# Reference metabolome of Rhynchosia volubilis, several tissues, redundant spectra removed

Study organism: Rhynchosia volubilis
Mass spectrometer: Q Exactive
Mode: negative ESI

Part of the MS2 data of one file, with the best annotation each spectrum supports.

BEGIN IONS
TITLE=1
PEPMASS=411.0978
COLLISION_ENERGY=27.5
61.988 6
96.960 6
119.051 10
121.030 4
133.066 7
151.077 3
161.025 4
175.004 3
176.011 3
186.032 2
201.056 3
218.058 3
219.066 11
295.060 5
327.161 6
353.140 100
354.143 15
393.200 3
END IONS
Unknown.

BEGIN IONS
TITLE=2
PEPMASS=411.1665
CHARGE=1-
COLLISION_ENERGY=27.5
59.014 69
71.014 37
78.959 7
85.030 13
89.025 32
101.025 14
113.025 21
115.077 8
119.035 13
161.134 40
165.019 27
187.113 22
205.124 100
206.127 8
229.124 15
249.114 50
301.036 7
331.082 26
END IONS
Ion C20H27O9-, likely [M-H]- of C20H28O9; structure open. (p = 0.97).
Annotated peaks: 331.082: C17H15O7- loss of C3H12O2; 249.114: C14H17O4- loss of C6H10O5; 229.124: C15H17O2- loss of C5H10O7; 205.124: C13H17O2-; 187.113: C13H15O-; 165.019: C8H5O4-; 161.134: C12H17-; 119.035: C4H7O4-; 115.077: C6H11O2-; 113.025: C5H5O3-; 101.025: C4H5O3-; 89.025: C3H5O3-; 85.030: C4H5O2-; 71.014: C3H3O2-; 59.014: C2H3O2-

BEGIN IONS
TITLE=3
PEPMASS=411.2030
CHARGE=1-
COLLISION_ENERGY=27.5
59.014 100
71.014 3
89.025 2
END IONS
The ion is C21H31O8-. (p = 1.00).
Annotated peaks: 59.014: C2H3O2-

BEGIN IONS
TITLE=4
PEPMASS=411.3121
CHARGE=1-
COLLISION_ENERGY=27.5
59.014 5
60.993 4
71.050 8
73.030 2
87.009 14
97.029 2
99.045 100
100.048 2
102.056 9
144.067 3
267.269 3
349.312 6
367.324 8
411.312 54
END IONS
Ion C24H43O5-, likely [M-H]- of C24H44O5; structure open. (p = 0.99).
Annotated peaks: 411.312: C24H43O5- precursor; 349.312: C23H41O2- loss of CH2O3; 99.045: C5H7O2-; 87.009: C3H3O3-; 71.050: C4H7O-; 60.993: CHO3-; 59.014: C2H3O2-

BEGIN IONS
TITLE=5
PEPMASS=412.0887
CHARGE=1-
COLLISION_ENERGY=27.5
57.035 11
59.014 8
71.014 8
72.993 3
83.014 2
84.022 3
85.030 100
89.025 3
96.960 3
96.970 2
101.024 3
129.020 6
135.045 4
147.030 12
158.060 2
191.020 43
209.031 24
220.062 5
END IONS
Best ion formula, uncertain: C17H18NO11-. (p = 0.60).
Annotated peaks: 220.062: C11H10NO4- loss of C6H8O7; 209.031: C6H9O8-; 191.020: C6H7O7-; 147.030: C5H7O5-; 129.020: C5H5O4-; 85.030: C4H5O2-; 71.014: C3H3O2-; 59.014: C2H3O2-; 57.035: C3H5O-

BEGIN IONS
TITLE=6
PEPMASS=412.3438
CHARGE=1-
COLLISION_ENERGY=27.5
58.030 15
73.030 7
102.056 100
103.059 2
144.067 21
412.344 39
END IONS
Ion C24H46NO4-, likely [M-H]- of C24H47NO4; structure open. (p = 0.82).
Possible structures for C24H47NO4 [M-H]- (probability): 12% CCCCCCCCCCCCCCCCCC(O)CC(=O)NC(CC)C(=O)O (in silico); 4% CCCCCCCCCCCCCCCCCC(O)CC(=O)NCCCC(=O)O (in silico); 84% not listed
Annotated peaks: 412.344: C24H46NO4- precursor; 144.067: C6H10NO3-; 102.056: C4H8NO2-; 73.030: C3H5O2-; 58.030: C2H4NO-

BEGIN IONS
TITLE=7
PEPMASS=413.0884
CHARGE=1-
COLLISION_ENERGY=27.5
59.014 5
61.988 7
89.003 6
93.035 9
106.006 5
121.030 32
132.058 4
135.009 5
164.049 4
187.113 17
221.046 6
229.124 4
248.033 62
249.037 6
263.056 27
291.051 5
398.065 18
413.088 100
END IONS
Best ion formula, uncertain: C21H17O9-. (p = 0.83).
Annotated peaks: 413.088: C21H17O9- precursor; 398.065: C20H14O9-•; 291.051: C14H11O7- loss of C7H6O2; 263.056: C13H11O6- loss of C8H6O3; 248.033: C12H8O6-•; 221.046: C11H9O5- loss of C10H8O4; 121.030: C7H5O2-; 93.035: C6H5O-; 59.014: C2H3O2-

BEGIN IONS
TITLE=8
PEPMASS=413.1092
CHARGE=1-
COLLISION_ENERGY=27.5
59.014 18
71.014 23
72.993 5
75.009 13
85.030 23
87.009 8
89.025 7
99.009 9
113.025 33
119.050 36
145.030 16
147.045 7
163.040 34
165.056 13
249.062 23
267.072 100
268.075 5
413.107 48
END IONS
The ion is C18H21O11-. (p = 1.00).
Annotated peaks: 413.107: C18H21O11- precursor; 267.072: C9H15O9- loss of C9H6O2; 249.062: C9H13O8- loss of C9H8O3; 165.056: C9H9O3-; 163.040: C9H7O3-; 147.045: C9H7O2-; 145.030: C9H5O2-; 119.050: C8H7O-; 113.025: C5H5O3-; 99.009: C4H3O3-; 89.025: C3H5O3-; 87.009: C3H3O3-; 85.030: C4H5O2-; 75.009: C2H3O3-; 72.993: C2HO3-; 71.014: C3H3O2-; 59.014: C2H3O2-

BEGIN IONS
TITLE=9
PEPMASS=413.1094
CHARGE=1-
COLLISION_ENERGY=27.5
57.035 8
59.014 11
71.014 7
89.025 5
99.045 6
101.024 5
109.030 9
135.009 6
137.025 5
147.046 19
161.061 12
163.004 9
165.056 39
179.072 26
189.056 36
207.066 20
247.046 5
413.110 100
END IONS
Ion C18H21O11-, likely [M-H]- of C18H22O11; structure open. (p = 0.98).
Annotated peaks: 413.110: C18H21O11- precursor; 247.046: C9H11O8- loss of C9H10O3; 207.066: C11H11O4-; 189.056: C11H9O3-; 179.072: C10H11O3-; 165.056: C9H9O3-; 161.061: C10H9O2-; 147.046: C9H7O2-; 137.025: C7H5O3-; 109.030: C6H5O2-; 101.024: C4H5O3-; 99.045: C5H7O2-; 89.025: C3H5O3-; 71.014: C3H3O2-; 59.014: C2H3O2-; 57.035: C3H5O-

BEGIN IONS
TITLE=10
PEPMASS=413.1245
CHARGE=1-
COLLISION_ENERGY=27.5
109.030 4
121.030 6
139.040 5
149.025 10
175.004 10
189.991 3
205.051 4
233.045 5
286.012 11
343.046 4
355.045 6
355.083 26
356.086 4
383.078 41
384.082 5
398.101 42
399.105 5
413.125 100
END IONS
Ion C22H21O8-, likely [M-H]- of C22H22O8; structure open. Likely class: Flavonoids. (p = 0.98).
Annotated peaks: 413.125: C22H21O8- precursor; 398.101: C21H18O8-•; 383.078: C20H15O8- loss of C2H6; 355.083: C19H15O7- loss of C3H6O; 343.046: C17H11O8- loss of C5H10; 233.045: C12H9O5- loss of C10H12O3; 205.051: C11H9O4-; 149.025: C8H5O3-; 139.040: C7H7O3-; 121.030: C7H5O2-; 109.030: C6H5O2-

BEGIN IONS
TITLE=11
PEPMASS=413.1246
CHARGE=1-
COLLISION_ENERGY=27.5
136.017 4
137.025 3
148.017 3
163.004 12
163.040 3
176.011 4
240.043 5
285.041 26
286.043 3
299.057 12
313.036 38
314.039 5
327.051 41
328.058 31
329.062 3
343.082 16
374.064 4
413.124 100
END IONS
Ion C22H21O8-, likely [M-H]- of C22H22O8; structure open. Likely class: Flavonoids. (p = 1.00).
Annotated peaks: 413.124: C22H21O8- precursor; 343.082: C18H15O7- loss of C4H6O; 327.051: C17H11O7- loss of C5H10O; 313.036: C16H9O7- loss of C6H12O; 299.057: C16H11O6- loss of C6H10O2; 285.041: C15H9O6- loss of C7H12O2; 240.043: C14H8O4-•; 163.040: C9H7O3-; 137.025: C7H5O3-

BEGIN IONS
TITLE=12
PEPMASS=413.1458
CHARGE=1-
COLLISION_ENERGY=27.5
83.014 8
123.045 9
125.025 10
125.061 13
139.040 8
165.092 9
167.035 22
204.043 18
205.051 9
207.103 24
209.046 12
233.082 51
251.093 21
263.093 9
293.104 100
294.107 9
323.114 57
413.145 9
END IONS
Ion C19H25O10-, likely [M-H]- of C19H26O10; structure open. (p = 0.99).
Annotated peaks: 413.145: C19H25O10- precursor; 323.114: C16H19O7- loss of C3H6O3; 293.104: C15H17O6- loss of C4H8O4; 263.093: C14H15O5- loss of C5H10O5; 251.093: C13H15O5- loss of C6H10O5; 233.082: C13H13O4- loss of C6H12O6; 209.046: C10H9O5-; 207.103: C12H15O3-; 205.051: C11H9O4-; 204.043: C11H8O4-•; 167.035: C8H7O4-; 165.092: C10H13O2-; 139.040: C7H7O3-; 125.061: C7H9O2-; 125.025: C6H5O3-; 123.045: C7H7O2-; 83.014: C4H3O2-

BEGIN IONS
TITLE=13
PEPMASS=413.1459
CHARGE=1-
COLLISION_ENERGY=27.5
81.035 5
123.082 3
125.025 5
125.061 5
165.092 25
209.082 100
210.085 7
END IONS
Ion C19H25O10-, likely [M-H]- of C19H26O10; structure open. Likely class: Organooxygen compounds. (p = 0.99).
Annotated peaks: 209.082: C11H13O4-; 165.092: C10H13O2-; 125.061: C7H9O2-; 125.025: C6H5O3-; 81.035: C5H5O-

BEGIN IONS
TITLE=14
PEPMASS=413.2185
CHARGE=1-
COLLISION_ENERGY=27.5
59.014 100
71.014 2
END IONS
The ion is C21H33O8-. (p = 1.00).
Annotated peaks: 59.014: C2H3O2-

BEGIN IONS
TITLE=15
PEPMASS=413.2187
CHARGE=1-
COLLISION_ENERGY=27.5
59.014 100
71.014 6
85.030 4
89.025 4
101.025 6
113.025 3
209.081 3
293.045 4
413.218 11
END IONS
Ion C21H33O8-, likely [M-H]- of C21H34O8; structure open. (p = 0.97).
Possible structures for C21H34O8 [M-H]- (probability): 10% CC(=O)OC1C(OC(C)CCC2C(C)=CC(=O)CC2(C)C)OC(CO)C(O)C1O (in silico); 90% not listed
Annotated peaks: 413.218: C21H33O8- precursor; 101.025: C4H5O3-; 85.030: C4H5O2-; 71.014: C3H3O2-; 59.014: C2H3O2-

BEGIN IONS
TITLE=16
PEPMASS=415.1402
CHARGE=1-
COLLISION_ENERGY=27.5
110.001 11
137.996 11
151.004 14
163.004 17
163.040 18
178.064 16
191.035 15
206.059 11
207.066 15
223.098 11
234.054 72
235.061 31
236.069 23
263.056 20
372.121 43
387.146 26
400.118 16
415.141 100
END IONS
Ion C22H23O8-, likely [M-H]- of C22H24O8; structure open. Likely class: Flavonoids. (p = 0.99).
Annotated peaks: 415.141: C22H23O8- precursor; 400.118: C21H20O8-•; 387.146: C21H23O7- loss of CO; 372.121: C20H20O7-•; 263.056: C13H11O6- loss of C9H12O2; 236.069: C12H12O5-•; 235.061: C12H11O5- loss of C10H12O3; 234.054: C12H10O5-•; 223.098: C12H15O4- loss of C10H8O4; 207.066: C11H11O4-; 206.059: C11H10O4-•; 191.035: C10H7O4-; 178.064: C10H10O3-•; 163.040: C9H7O3-

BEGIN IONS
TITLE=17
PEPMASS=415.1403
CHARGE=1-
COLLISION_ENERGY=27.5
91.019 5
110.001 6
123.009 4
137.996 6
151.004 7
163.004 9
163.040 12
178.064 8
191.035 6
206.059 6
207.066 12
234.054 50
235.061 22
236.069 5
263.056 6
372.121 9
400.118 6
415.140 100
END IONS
The ion is C22H23O8-. Likely class: Flavonoids. (p = 1.00).
Annotated peaks: 415.140: C22H23O8- precursor; 400.118: C21H20O8-•; 372.121: C20H20O7-•; 263.056: C13H11O6- loss of C9H12O2; 236.069: C12H12O5-•; 235.061: C12H11O5- loss of C10H12O3; 234.054: C12H10O5-•; 207.066: C11H11O4-; 206.059: C11H10O4-•; 191.035: C10H7O4-; 178.064: C10H10O3-•; 163.040: C9H7O3-

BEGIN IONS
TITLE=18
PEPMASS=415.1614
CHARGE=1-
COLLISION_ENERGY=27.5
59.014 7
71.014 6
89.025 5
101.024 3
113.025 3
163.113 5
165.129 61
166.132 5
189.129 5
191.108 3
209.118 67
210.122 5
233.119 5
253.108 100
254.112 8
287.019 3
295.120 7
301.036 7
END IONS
Ion C19H27O10-, likely [M-H]- of C19H28O10; structure open. (p = 0.99).
Annotated peaks: 295.120: C15H19O6- loss of C4H8O4; 253.108: C13H17O5- loss of C6H10O5; 233.119: C14H17O3- loss of C5H10O7; 209.118: C12H17O3-; 189.129: C13H17O-; 165.129: C11H17O-; 163.113: C11H15O-; 89.025: C3H5O3-; 71.014: C3H3O2-; 59.014: C2H3O2-

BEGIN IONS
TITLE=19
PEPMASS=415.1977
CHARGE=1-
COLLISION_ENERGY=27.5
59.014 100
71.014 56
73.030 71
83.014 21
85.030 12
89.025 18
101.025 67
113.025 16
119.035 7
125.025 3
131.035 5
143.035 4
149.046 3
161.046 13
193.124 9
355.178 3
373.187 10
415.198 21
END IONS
Ion C20H31O9-, likely [M-H]- of C20H32O9; structure open. (p = 0.98).
Annotated peaks: 415.198: C20H31O9- precursor; 373.187: C18H29O8- loss of C2H2O; 193.124: C12H17O2-; 161.046: C6H9O5-; 143.035: C6H7O4-; 131.035: C5H7O4-; 119.035: C4H7O4-; 113.025: C5H5O3-; 101.025: C4H5O3-; 89.025: C3H5O3-; 85.030: C4H5O2-; 83.014: C4H3O2-; 73.030: C3H5O2-; 71.014: C3H3O2-; 59.014: C2H3O2-

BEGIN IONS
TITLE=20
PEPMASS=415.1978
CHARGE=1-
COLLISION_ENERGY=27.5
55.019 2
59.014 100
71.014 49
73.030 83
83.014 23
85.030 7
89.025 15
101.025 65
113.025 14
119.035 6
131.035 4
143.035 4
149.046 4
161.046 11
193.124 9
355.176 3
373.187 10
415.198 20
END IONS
Ion C20H31O9-, likely [M-H]- of C20H32O9; structure open. (p = 0.98).
Annotated peaks: 415.198: C20H31O9- precursor; 373.187: C18H29O8- loss of C2H2O; 193.124: C12H17O2-; 161.046: C6H9O5-; 143.035: C6H7O4-; 131.035: C5H7O4-; 119.035: C4H7O4-; 113.025: C5H5O3-; 101.025: C4H5O3-; 89.025: C3H5O3-; 85.030: C4H5O2-; 83.014: C4H3O2-; 73.030: C3H5O2-; 71.014: C3H3O2-; 59.014: C2H3O2-

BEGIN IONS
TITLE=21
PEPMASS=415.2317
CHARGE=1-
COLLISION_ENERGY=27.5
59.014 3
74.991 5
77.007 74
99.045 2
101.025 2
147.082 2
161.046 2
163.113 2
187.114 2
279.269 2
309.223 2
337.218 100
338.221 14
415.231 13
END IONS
The ion is C25H35O3S-. (p = 0.92).
Annotated peaks: 415.231: C25H35O3S- precursor; 337.218: C23H29O2- loss of C2H6OS; 77.007: C2H5OS-; 74.991: C2H3OS-

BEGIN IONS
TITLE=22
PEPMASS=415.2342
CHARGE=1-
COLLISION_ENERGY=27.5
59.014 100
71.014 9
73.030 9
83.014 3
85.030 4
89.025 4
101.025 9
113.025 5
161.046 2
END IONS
The ion is C21H35O8-. (p = 1.00).
Annotated peaks: 113.025: C5H5O3-; 101.025: C4H5O3-; 89.025: C3H5O3-; 73.030: C3H5O2-; 71.014: C3H3O2-; 59.014: C2H3O2-

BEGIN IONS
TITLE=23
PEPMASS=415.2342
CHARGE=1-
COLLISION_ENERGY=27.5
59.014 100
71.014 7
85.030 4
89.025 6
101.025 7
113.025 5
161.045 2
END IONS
The ion is C21H35O8-. (p = 1.00).
Annotated peaks: 113.025: C5H5O3-; 101.025: C4H5O3-; 89.025: C3H5O3-; 71.014: C3H3O2-; 59.014: C2H3O2-

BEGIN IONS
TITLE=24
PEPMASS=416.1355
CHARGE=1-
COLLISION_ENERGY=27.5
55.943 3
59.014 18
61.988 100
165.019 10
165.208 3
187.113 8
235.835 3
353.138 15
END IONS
Best ion formula, uncertain: C21H22NO8-. (p = 0.55).
Annotated peaks: 187.113: C13H15O-; 165.019: C8H5O4-; 59.014: C2H3O2-

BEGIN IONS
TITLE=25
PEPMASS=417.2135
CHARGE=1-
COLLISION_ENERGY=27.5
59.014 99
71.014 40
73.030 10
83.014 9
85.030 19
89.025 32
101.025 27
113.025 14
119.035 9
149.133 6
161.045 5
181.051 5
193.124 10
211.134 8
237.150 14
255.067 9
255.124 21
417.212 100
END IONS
Ion C20H33O9-, likely [M-H]- of C20H34O9; structure open. (p = 0.95).
Annotated peaks: 417.212: C20H33O9- precursor; 255.124: C13H19O5- loss of C7H14O4; 237.150: C14H21O3- loss of C6H12O6; 211.134: C12H19O3-; 193.124: C12H17O2-; 181.051: C9H9O4-; 161.045: C6H9O5-; 149.133: C11H17-; 119.035: C4H7O4-; 113.025: C5H5O3-; 101.025: C4H5O3-; 89.025: C3H5O3-; 85.030: C4H5O2-; 83.014: C4H3O2-; 73.030: C3H5O2-; 71.014: C3H3O2-; 59.014: C2H3O2-

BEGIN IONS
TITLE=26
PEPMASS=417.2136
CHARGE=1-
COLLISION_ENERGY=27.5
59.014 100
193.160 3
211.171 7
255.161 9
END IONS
Level 4: C20H33O9-.
Annotated peaks: 255.161: C14H23O4- loss of C6H10O5; 211.171: C13H23O2-; 59.014: C2H3O2-

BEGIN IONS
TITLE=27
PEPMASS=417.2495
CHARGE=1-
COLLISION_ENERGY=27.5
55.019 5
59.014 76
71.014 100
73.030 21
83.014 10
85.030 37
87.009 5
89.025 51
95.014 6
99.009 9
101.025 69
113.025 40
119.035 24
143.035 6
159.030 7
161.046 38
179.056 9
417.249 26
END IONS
The ion is C21H37O8-. Likely class: Prenol lipids. (p = 1.00).
Annotated peaks: 417.249: C21H37O8- precursor; 179.056: C6H11O6-; 161.046: C6H9O5-; 159.030: C6H7O5-; 143.035: C6H7O4-; 119.035: C4H7O4-; 113.025: C5H5O3-; 101.025: C4H5O3-; 99.009: C4H3O3-; 95.014: C5H3O2-; 89.025: C3H5O3-; 87.009: C3H3O3-; 85.030: C4H5O2-; 83.014: C4H3O2-; 73.030: C3H5O2-; 71.014: C3H3O2-; 59.014: C2H3O2-; 55.019: C3H3O-

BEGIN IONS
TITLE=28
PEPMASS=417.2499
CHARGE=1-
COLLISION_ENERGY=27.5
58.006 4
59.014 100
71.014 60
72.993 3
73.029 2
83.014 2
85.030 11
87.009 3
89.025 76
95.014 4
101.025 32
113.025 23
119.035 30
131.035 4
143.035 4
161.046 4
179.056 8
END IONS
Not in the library, but it fragments like Linarionoside B (CC1=C(CCC(C)OC2OC(CO)C(O)C(O)C2O)C(C)(C)CC(O)C1) offset by +44.0262 = +C2H4O. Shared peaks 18, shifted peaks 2. That gives C21H38O8 ([M-H]-). The formula is firmer than the structure.
Annotated peaks: 161.046: C6H9O5-; 143.035: C6H7O4-; 131.035: C5H7O4-; 119.035: C4H7O4-; 113.025: C5H5O3-; 101.025: C4H5O3-; 95.014: C5H3O2-; 89.025: C3H5O3-; 87.009: C3H3O3-; 85.030: C4H5O2-; 83.014: C4H3O2-; 73.029: C3H5O2-; 72.993: C2HO3-; 71.014: C3H3O2-; 59.014: C2H3O2-

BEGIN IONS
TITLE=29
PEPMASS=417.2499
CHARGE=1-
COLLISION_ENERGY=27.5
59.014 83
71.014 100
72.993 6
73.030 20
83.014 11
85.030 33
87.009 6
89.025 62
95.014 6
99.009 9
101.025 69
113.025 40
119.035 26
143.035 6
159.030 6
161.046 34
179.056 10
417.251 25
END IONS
The ion is C21H37O8-. Likely class: Prenol lipids. (p = 1.00).
Annotated peaks: 417.251: C21H37O8- precursor; 179.056: C6H11O6-; 161.046: C6H9O5-; 159.030: C6H7O5-; 143.035: C6H7O4-; 119.035: C4H7O4-; 113.025: C5H5O3-; 101.025: C4H5O3-; 99.009: C4H3O3-; 95.014: C5H3O2-; 89.025: C3H5O3-; 87.009: C3H3O3-; 85.030: C4H5O2-; 83.014: C4H3O2-; 73.030: C3H5O2-; 72.993: C2HO3-; 71.014: C3H3O2-; 59.014: C2H3O2-
